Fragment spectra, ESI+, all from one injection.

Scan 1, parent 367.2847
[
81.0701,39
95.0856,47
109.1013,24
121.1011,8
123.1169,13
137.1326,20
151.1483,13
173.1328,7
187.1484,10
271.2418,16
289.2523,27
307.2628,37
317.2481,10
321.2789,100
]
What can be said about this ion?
Ion C22H39O4+, likely [M+H]+ of C22H38O4; structure open. Confidence 0.83. Observed at 11.1 min.
Peak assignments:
- 321.2789: C21H37O2+ (loss of CH2O2)
- 317.2481: C21H33O2+ (loss of CH6O2)
- 307.2628: C20H35O2+ (loss of C2H4O2)
- 289.2523: C20H33O+ (loss of C2H6O3)
- 271.2418: C20H31+ (loss of C2H8O4)
- 187.1484: C14H19+
- 173.1328: C13H17+
- 151.1483: C11H19+
- 137.1326: C10H17+
- 123.1169: C9H15+
- 121.1011: C9H13+
- 109.1013: C8H13+
- 95.0856: C7H11+
- 81.0701: C6H9+

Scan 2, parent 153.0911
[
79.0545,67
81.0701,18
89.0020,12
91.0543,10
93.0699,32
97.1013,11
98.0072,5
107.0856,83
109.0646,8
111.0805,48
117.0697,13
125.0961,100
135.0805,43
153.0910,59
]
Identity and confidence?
The ion is C9H13O2+. Possibly formed in the source. Confidence 1.00. Observed at 9.3 min.
Peak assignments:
- 153.0910: C9H13O2+ precursor
- 135.0805: C9H11O+ (loss of H2O)
- 125.0961: C8H13O+ (loss of CO)
- 117.0697: C9H9+ (loss of 2 H2O)
- 111.0805: C7H11O+ (loss of C2H2O)
- 109.0646: C7H9O+ (loss of C2H4O)
- 107.0856: C8H11+ (loss of CH2O2)
- 97.1013: C7H13+ (loss of C2O2)
- 93.0699: C7H9+ (loss of C2H4O2)
- 91.0543: C7H7+ (loss of C2H6O2)
- 81.0701: C6H9+ (loss of C3H4O2)
- 79.0545: C6H7+ (loss of C3H6O2)

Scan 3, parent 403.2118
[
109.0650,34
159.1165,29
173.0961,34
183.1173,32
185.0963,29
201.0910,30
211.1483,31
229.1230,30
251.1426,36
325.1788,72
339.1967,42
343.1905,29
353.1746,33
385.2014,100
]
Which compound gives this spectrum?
No annotation. Observed at 9.1 min.

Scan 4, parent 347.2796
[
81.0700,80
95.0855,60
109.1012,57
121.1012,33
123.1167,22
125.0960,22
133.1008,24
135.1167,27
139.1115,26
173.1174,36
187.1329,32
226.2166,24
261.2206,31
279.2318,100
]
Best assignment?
Ion C19H39O5+, likely [M+H]+ of C19H38O5; structure open. Class: Fatty Acyls. Confidence 0.94. Observed at 10.0 min.
Peak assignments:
- 279.2318: C18H31O2+ (loss of CH8O3)
- 261.2206: C18H29O+ (loss of CH10O4)
- 187.1329: C10H19O3+
- 173.1174: C9H17O3+
- 139.1115: C9H15O+
- 135.1167: C10H15+
- 133.1008: C10H13+
- 125.0960: C8H13O+
- 123.1167: C9H15+
- 121.1012: C9H13+
- 109.1012: C8H13+
- 95.0855: C7H11+
- 81.0700: C6H9+
Possible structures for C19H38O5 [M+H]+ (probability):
- methyl 9,10,18-trihydroxyoctadecanoate, COC(=O)CCCCCCCC(O)C(O)CCCCCCCCO: 0.04
- 9,18-dihydroxy-10-methoxyoctadecanoic acid, COC(CCCCCCCCO)C(O)CCCCCCCC(=O)O: 0.04
- 10,18-dihydroxy-9-methoxyoctadecanoic acid, COC(CCCCCCCC(=O)O)C(O)CCCCCCCCO: 0.04
- something else: 0.88

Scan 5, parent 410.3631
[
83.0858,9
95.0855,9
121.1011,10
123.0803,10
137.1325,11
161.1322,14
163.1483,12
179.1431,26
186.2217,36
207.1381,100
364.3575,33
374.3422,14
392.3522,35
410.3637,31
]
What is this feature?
Ion C25H48NO3+, likely [M+H]+ of C25H47NO3; structure open. Confidence 0.96. Observed at 11.4 min.
Peak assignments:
- 410.3637: C25H48NO3+ precursor
- 392.3522: C25H46NO2+ (loss of H2O)
- 374.3422: C25H44NO+ (loss of 2 H2O)
- 364.3575: C24H46NO+ (loss of CH2O2)
- 207.1381: C13H19O2+
- 186.2217: C12H28N+
- 179.1431: C12H19O+
- 163.1483: C12H19+
- 161.1322: C12H17+
- 137.1325: C10H17+
- 123.0803: C8H11O+
- 121.1011: C9H13+
- 95.0855: C7H11+
- 83.0858: C6H11+

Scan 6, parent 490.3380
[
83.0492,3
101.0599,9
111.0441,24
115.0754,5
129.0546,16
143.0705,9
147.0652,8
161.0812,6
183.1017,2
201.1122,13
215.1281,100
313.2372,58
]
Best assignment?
The ion is C25H48NO8+. Confidence 0.99. Observed at 11.0 min.
Peak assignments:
- 313.2372: C18H33O4+
- 215.1281: C11H19O4+
- 201.1122: C10H17O4+
- 161.0812: C7H13O4+
- 147.0652: C6H11O4+
- 143.0705: C7H11O3+
- 129.0546: C6H9O3+
- 115.0754: C6H11O2+
- 111.0441: C6H7O2+
- 101.0599: C5H9O2+

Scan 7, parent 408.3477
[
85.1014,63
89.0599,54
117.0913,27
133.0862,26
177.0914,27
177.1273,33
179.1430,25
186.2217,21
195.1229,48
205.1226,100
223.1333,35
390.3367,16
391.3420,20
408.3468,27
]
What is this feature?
The ion is C25H46NO3+. Confidence 0.99. Observed at 11.3 min.
Peak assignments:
- 408.3468: C25H46NO3+ precursor
- 390.3367: C25H44NO2+ (loss of H2O)
- 223.1333: C13H19O3+
- 205.1226: C13H17O2+
- 186.2217: C12H28N+
- 179.1430: C12H19O+
- 177.1273: C12H17O+
- 177.0914: C11H13O2+
- 117.0913: C6H13O2+
- 85.1014: C6H13+

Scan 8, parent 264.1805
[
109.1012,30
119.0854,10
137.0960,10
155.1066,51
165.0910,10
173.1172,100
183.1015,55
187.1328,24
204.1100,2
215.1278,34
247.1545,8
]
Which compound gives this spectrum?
Ion C12H26NO5+, likely [M+NH4]+ of C12H22O5; structure open. Confidence 0.98. Observed at 7.7 min.
Peak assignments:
- 247.1545: C12H23O5+ (loss of NH3)
- 215.1278: C11H19O4+ (loss of CH7NO)
- 187.1328: C10H19O3+ (loss of C2H7NO2)
- 183.1015: C10H15O3+ (loss of C2H11NO2)
- 173.1172: C9H17O3+ (loss of C3H9NO2)
- 165.0910: C10H13O2+ (loss of C2H13NO3)
- 155.1066: C9H15O2+
- 137.0960: C9H13O+
- 119.0854: C9H11+
- 109.1012: C8H13+
Possible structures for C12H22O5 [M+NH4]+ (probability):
- dimethyl 2-hydroxydecanedioate, COC(=O)CCCCCCCC(O)C(=O)OC: 0.45
- dimethyl 2-methoxynonanedioate, COC(=O)CCCCCCC(OC)C(=O)OC: 0.04
- something else: 0.51

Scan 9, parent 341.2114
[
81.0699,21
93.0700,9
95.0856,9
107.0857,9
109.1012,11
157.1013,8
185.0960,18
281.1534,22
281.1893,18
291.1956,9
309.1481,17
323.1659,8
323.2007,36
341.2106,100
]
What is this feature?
The ion is C22H29O3+. Confidence 1.00. Observed at 10.1 min.
Peak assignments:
- 341.2106: C22H29O3+ precursor
- 323.2007: C22H27O2+ (loss of H2O)
- 291.1956: C18H27O3+ (loss of C4H2)
- 281.1893: C20H25O+ (loss of C2H4O2)
- 281.1534: C19H21O2+ (loss of C3H8O)
- 185.0960: C13H13O+
- 157.1013: C12H13+
- 109.1012: C8H13+
- 107.0857: C8H11+
- 95.0856: C7H11+
- 93.0700: C7H9+
- 81.0699: C6H9+

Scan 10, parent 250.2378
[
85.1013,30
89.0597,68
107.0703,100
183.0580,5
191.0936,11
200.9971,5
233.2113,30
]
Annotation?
Ion C13H32NO3+, likely [M+NH4]+ of C13H28O3; structure open. Confidence 0.96. Observed at 10.0 min.
Peak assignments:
- 233.2113: C13H29O3+ (loss of NH3)
- 107.0703: C4H11O3+
- 85.1013: C6H13+
Possible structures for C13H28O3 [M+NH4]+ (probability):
- 2-(2-nonoxyethoxy)ethanol, CCCCCCCCCOCCOCCO: 0.31
- something else: 0.69

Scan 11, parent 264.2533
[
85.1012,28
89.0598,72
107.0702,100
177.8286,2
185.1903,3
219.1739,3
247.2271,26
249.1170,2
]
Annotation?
Ion C14H34NO3+, likely [M+NH4]+ of C14H30O3; structure open. Confidence 0.98. Observed at 10.4 min.
Peak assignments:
- 247.2271: C14H31O3+ (loss of NH3)
- 107.0702: C4H11O3+
- 85.1012: C6H13+
Possible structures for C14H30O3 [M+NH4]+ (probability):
- 2-(2-decoxyethoxy)ethanol, CCCCCCCCCCOCCOCCO: 0.30
- 2-[2-(8-methylnonoxy)ethoxy]ethanol, CC(C)CCCCCCCOCCOCCO: 0.07
- something else: 0.63

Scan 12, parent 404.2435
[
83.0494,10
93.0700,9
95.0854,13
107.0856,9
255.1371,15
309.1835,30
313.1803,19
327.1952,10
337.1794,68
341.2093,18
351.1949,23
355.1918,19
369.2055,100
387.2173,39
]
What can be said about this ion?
Ion formula probably C23H34NO5+. Confidence 0.89. Observed at 9.9 min.
Peak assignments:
- 387.2173: C23H31O5+ (loss of NH3)
- 369.2055: C23H29O4+ (loss of H2O + NH3)
- 355.1918: C22H27O4+ (loss of CH7NO)
- 351.1949: C23H27O3+ (loss of 2 H2O + NH3)
- 337.1794: C22H25O3+ (loss of CH9NO2)
- 327.1952: C21H27O3+ (loss of C2H7NO2)
- 313.1803: C20H25O3+ (loss of C3H9NO2)
- 255.1371: C17H19O2+
- 107.0856: C8H11+
- 95.0854: C7H11+
- 93.0700: C7H9+
- 83.0494: C5H7O+

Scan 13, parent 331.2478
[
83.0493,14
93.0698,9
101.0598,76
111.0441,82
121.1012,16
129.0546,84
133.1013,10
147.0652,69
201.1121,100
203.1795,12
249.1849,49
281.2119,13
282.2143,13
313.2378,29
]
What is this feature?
Ion C18H35O5+, likely [M+H]+ of C18H34O5; structure open. Confidence 0.99. Observed at 10.5 min.
Peak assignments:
- 313.2378: C18H33O4+ (loss of H2O)
- 281.2119: C17H29O3+ (loss of CH6O2)
- 249.1849: C16H25O2+ (loss of C2H10O3)
- 203.1795: C15H23+
- 201.1121: C10H17O4+
- 147.0652: C6H11O4+
- 133.1013: C10H13+
- 129.0546: C6H9O3+
- 121.1012: C9H13+
- 111.0441: C6H7O2+
- 101.0598: C5H9O2+
- 93.0698: C7H9+
- 83.0493: C5H7O+

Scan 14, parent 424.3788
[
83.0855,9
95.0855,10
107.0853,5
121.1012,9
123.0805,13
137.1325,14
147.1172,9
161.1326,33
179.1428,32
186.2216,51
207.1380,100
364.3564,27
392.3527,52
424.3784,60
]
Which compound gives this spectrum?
Ion C26H50NO3+, likely [M+H]+ of C26H49NO3; structure open. Confidence 0.99. Observed at 11.9 min.
Peak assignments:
- 424.3784: C26H50NO3+ precursor
- 392.3527: C25H46NO2+ (loss of CH4O)
- 364.3564: C24H46NO+ (loss of C2H4O2)
- 207.1380: C13H19O2+
- 186.2216: C12H28N+
- 179.1428: C12H19O+
- 161.1326: C12H17+
- 147.1172: C11H15+
- 137.1325: C10H17+
- 123.0805: C8H11O+
- 121.1012: C9H13+
- 107.0853: C8H11+
- 95.0855: C7H11+
- 83.0855: C6H11+

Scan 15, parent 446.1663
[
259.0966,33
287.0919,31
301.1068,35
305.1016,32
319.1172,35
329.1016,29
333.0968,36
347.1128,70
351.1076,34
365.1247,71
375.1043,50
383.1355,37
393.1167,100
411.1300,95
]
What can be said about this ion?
Ion C19H28NO11+, likely [M+NH4]+ of C19H24O11; structure open. Confidence 0.96. Observed at 3.4 min.
Peak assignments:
- 411.1300: C19H23O10+ (loss of H2O + NH3)
- 393.1167: C19H21O9+ (loss of 2 H2O + NH3)
- 351.1076: C17H19O8+ (loss of C2H9NO3)
- 347.1128: C18H19O7+ (loss of CH9NO4)
- 333.0968: C17H17O7+
- 329.1016: C18H17O6+
- 319.1172: C17H19O6+
- 305.1016: C16H17O6+
- 301.1068: C17H17O5+
- 287.0919: C16H15O5+

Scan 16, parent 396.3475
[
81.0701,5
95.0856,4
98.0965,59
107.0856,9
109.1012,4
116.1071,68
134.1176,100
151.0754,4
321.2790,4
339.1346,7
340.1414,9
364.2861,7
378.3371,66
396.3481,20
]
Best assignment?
Ion C24H46NO3+, likely [M+H]+ of C24H45NO3; structure open. Confidence 0.97. Observed at 10.9 min.
Peak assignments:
- 396.3481: C24H46NO3+ precursor
- 378.3371: C24H44NO2+ (loss of H2O)
- 321.2790: C21H37O2+ (loss of C3H9NO)
- 134.1176: C6H16NO2+
- 116.1071: C6H14NO+
- 109.1012: C8H13+
- 107.0856: C8H11+
- 98.0965: C6H12N+
- 95.0856: C7H11+
- 81.0701: C6H9+

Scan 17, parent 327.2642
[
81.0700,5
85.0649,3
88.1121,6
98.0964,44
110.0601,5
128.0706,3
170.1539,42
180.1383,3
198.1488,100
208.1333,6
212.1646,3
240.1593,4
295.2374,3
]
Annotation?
Ion C18H35N2O3+, likely [M+H]+ of C18H34N2O3; structure open. Confidence 0.89. Observed at 7.4 min.
Peak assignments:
- 240.1593: C13H22NO3+ (loss of C5H13N)
- 198.1488: C11H20NO2+
- 170.1539: C10H20NO+
- 110.0601: C6H8NO+
- 98.0964: C6H12N+
- 88.1121: C5H14N+
- 81.0700: C6H9+

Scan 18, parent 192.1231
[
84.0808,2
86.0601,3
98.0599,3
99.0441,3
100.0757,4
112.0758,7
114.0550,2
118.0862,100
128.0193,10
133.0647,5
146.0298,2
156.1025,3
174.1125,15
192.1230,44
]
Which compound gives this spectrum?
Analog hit: Bicine | O=C(O)CN(CCO)CCO | [M+H]+ | delta +28.0313 | +C2H4. Ion C8H18NO4+, neutral C8H17NO4. The scaffold is a hypothesis. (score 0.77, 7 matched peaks). Observed at 0.7 min.
Peak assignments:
- 192.1230: C8H18NO4+ precursor
- 174.1125: C8H16NO3+ (loss of H2O)
- 156.1025: C8H14NO2+ (loss of 2 H2O)
- 118.0862: C5H12NO2+ (loss of C3H6O2)
- 100.0757: C5H10NO+ (loss of C3H8O3)
- 84.0808: C5H10N+

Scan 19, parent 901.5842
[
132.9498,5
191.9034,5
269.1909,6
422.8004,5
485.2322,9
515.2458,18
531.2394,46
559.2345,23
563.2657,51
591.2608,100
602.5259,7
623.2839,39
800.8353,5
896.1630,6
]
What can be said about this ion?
Ion C56H77N4O6+, likely [M+H]+ of C56H76N4O6; structure open. Confidence 0.91. Observed at 12.0 min.
Peak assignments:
- 591.2608: C35H35N4O5+
- 563.2657: C34H35N4O4+
- 559.2345: C34H31N4O4+
- 531.2394: C33H31N4O3+
- 269.1909: C19H25O+

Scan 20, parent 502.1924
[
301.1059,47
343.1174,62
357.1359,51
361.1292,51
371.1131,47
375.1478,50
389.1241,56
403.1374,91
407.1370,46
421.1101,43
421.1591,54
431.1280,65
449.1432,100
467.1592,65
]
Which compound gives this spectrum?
The ion is C22H32NO12+. Confidence 0.99. Observed at 4.1 min.
Peak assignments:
- 449.1432: C22H25O10+ (loss of 2 H2O + NH3)
- 421.1591: C17H27NO11+•
- 403.1374: C21H23O8+ (loss of CH9NO4)
- 389.1241: C20H21O8+
- 371.1131: C20H19O7+
- 361.1292: C19H21O7+
- 343.1174: C19H19O6+

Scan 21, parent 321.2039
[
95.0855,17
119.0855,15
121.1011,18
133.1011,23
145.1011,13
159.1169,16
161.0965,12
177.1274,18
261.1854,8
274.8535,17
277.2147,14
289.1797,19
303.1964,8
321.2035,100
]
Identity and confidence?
The ion is C17H30NaO4+. Another ion of the same compound would help confirm this. Confidence 0.91. Observed at 10.3 min.
Peak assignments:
- 321.2035: C17H30NaO4+ precursor
- 277.2147: C16H30NaO2+ (loss of CO2)
- 261.1854: C17H25O2+ (loss of H5NaO2)
- 177.1274: C12H17O+
- 161.0965: C11H13O+
- 159.1169: C12H15+
- 145.1011: C11H13+
- 133.1011: C10H13+
- 121.1011: C9H13+
- 119.0855: C9H11+
- 95.0855: C7H11+

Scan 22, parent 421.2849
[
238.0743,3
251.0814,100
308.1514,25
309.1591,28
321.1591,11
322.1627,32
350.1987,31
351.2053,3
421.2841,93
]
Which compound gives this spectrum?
Ion C27H37N2O2+, likely [M+H]+ of C27H36N2O2; structure open. Confidence 0.99. Observed at 12.7 min.
Peak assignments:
- 421.2841: C27H37N2O2+ precursor
- 350.1987: C22H26N2O2+•
- 321.1591: C20H21N2O2+
- 309.1591: C19H21N2O2+
- 308.1514: C19H20N2O2+•
- 251.0814: C15H11N2O2+
Possible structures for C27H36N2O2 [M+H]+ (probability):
- 1-(2-ethylhexylamino)-4-(pentylamino)anthracene-9,10-dione, CCCCCNc1ccc(NCC(CC)CCCC)c2c1C(=O)c1ccccc1C2=O: 0.10
- CCCCCCCCNc1ccc(NCCCCC)c2c1C(=O)c1ccccc1C2=O (in silico): 0.09
- CCCCC(CC)CNc1ccc(NCCC(C)C)c2c1C(=O)c1ccccc1C2=O: 0.09
- something else: 0.72

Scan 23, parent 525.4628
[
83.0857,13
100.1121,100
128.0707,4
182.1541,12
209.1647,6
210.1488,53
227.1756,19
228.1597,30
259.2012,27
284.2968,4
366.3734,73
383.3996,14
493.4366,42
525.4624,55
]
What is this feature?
Ion C31H61N2O4+, likely [M+H]+ of C31H60N2O4; structure open. Class: Fatty Acyls. Confidence 0.97. Observed at 11.8 min.
Peak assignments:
- 525.4624: C31H61N2O4+ precursor
- 493.4366: C30H57N2O3+ (loss of CH4O)
- 383.3996: C24H51N2O+
- 366.3734: C24H48NO+
- 259.2012: C13H27N2O3+
- 228.1597: C12H22NO3+
- 227.1756: C12H23N2O2+
- 210.1488: C12H20NO2+
- 209.1647: C12H21N2O+
- 182.1541: C11H20NO+
- 128.0707: C6H10NO2+
- 100.1121: C6H14N+
- 83.0857: C6H11+

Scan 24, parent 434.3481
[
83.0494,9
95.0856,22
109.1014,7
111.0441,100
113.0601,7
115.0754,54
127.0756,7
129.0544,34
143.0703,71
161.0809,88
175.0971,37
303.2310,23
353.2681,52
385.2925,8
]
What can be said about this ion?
Ion C23H48NO6+, likely [M+NH4]+ of C23H44O6; structure open. Confidence 0.96. Observed at 11.2 min.
Peak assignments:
- 353.2681: C21H37O4+ (loss of C2H11NO2)
- 303.2310: C20H31O2+
- 175.0971: C8H15O4+
- 161.0809: C7H13O4+
- 143.0703: C7H11O3+
- 129.0544: C6H9O3+
- 127.0756: C7H11O2+
- 115.0754: C6H11O2+
- 113.0601: C6H9O2+
- 111.0441: C6H7O2+
- 109.1014: C8H13+
- 95.0856: C7H11+
- 83.0494: C5H7O+

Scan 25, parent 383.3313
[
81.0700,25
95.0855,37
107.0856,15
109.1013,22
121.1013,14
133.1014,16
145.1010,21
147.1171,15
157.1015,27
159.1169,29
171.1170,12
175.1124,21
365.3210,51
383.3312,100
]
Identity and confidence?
The ion is C27H43O+. Class: Steroids and steroid derivatives. Confidence 1.00. Observed at 12.1 min.
Peak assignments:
- 383.3312: C27H43O+ precursor
- 365.3210: C27H41+ (loss of H2O)
- 175.1124: C12H15O+
- 171.1170: C13H15+
- 159.1169: C12H15+
- 157.1015: C12H13+
- 147.1171: C11H15+
- 145.1010: C11H13+
- 133.1014: C10H13+
- 121.1013: C9H13+
- 109.1013: C8H13+
- 107.0856: C8H11+
- 95.0855: C7H11+
- 81.0700: C6H9+

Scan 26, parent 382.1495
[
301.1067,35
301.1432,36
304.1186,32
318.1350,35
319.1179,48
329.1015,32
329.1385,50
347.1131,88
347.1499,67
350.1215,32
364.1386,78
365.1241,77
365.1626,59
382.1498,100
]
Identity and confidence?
The ion is C18H24NO8+. Confidence 1.00. Observed at 4.0 min.
Peak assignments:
- 382.1498: C18H24NO8+ precursor
- 365.1241: C18H21O8+ (loss of NH3)
- 364.1386: C18H22NO7+ (loss of H2O)
- 347.1131: C18H19O7+ (loss of H2O + NH3)
- 329.1015: C18H17O6+ (loss of 2 H2O + NH3)
- 319.1179: C17H19O6+ (loss of CH5NO2)
- 304.1186: C16H18NO5+ (loss of C2H6O3)
- 301.1067: C17H17O5+ (loss of CH7NO3)

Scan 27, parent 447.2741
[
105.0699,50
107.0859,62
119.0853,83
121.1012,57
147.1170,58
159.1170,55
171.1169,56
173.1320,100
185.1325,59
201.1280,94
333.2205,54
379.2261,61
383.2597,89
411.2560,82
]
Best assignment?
The ion is C26H39O6+. Confidence 1.00. Observed at 9.4 min.
Peak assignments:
- 379.2261: C25H31O3+ (loss of CH8O3)
- 333.2205: C24H29O+
- 201.1280: C14H17O+
- 185.1325: C14H17+
- 173.1320: C13H17+
- 171.1169: C13H15+
- 159.1170: C12H15+
- 147.1170: C11H15+
- 121.1012: C9H13+
- 119.0853: C9H11+
- 107.0859: C8H11+
- 105.0699: C8H9+

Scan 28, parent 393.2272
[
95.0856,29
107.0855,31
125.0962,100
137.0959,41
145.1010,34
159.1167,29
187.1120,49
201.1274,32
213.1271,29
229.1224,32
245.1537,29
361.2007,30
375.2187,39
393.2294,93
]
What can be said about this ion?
The ion is C22H33O6+. Confidence 1.00. Observed at 10.0 min.
Peak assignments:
- 393.2294: C22H33O6+ precursor
- 361.2007: C21H29O5+ (loss of CH4O)
- 245.1537: C16H21O2+
- 229.1224: C15H17O2+
- 213.1271: C15H17O+
- 201.1274: C14H17O+
- 187.1120: C13H15O+
- 159.1167: C12H15+
- 145.1010: C11H13+
- 137.0959: C9H13O+
- 125.0962: C8H13O+
- 107.0855: C8H11+
- 95.0856: C7H11+

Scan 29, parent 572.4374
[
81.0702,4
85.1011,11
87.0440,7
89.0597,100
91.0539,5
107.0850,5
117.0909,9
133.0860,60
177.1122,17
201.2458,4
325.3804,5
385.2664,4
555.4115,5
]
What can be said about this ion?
Ion C28H62NO10+, likely [M+NH4]+ of C28H58O10; structure open. Confidence 0.96. Observed at 10.3 min.
Peak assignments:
- 555.4115: C28H59O10+ (loss of NH3)
- 177.1122: C8H17O4+
- 133.0860: C6H13O3+
- 117.0909: C6H13O2+
- 107.0850: C8H11+
- 91.0539: C7H7+
- 89.0597: C4H9O2+
- 87.0440: C4H7O2+
- 85.1011: C6H13+
- 81.0702: C6H9+
Possible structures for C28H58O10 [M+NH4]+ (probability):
- CCCCCCCCCCOCCOCCOCCOCCOCCOCCOCCOCCOCCO: 0.48
- CC(C)CCCCCCCOCCOCCOCCOCCOCCOCCOCCOCCOCCO: 0.05
- something else: 0.47

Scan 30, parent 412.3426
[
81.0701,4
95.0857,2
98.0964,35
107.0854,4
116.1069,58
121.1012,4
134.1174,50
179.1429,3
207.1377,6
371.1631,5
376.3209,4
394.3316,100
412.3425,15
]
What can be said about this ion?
The ion is C24H46NO4+. Confidence 0.99. Observed at 10.2 min.
Peak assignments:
- 412.3425: C24H46NO4+ precursor
- 394.3316: C24H44NO3+ (loss of H2O)
- 376.3209: C24H42NO2+ (loss of 2 H2O)
- 207.1377: C13H19O2+
- 134.1174: C6H16NO2+
- 116.1069: C6H14NO+
- 98.0964: C6H12N+

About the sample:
Source given for the study: environmental samples
MS platform: Q Exactive
Study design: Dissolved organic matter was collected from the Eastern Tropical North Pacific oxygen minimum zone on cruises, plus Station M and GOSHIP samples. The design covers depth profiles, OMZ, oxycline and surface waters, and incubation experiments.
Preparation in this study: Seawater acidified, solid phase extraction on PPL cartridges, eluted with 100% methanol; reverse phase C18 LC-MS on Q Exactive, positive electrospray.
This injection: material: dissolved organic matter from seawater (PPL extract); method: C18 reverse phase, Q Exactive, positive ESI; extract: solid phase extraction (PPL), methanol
Project: Lab ETNP 2017 and 2018
Tags: DOM, marine metabolomes
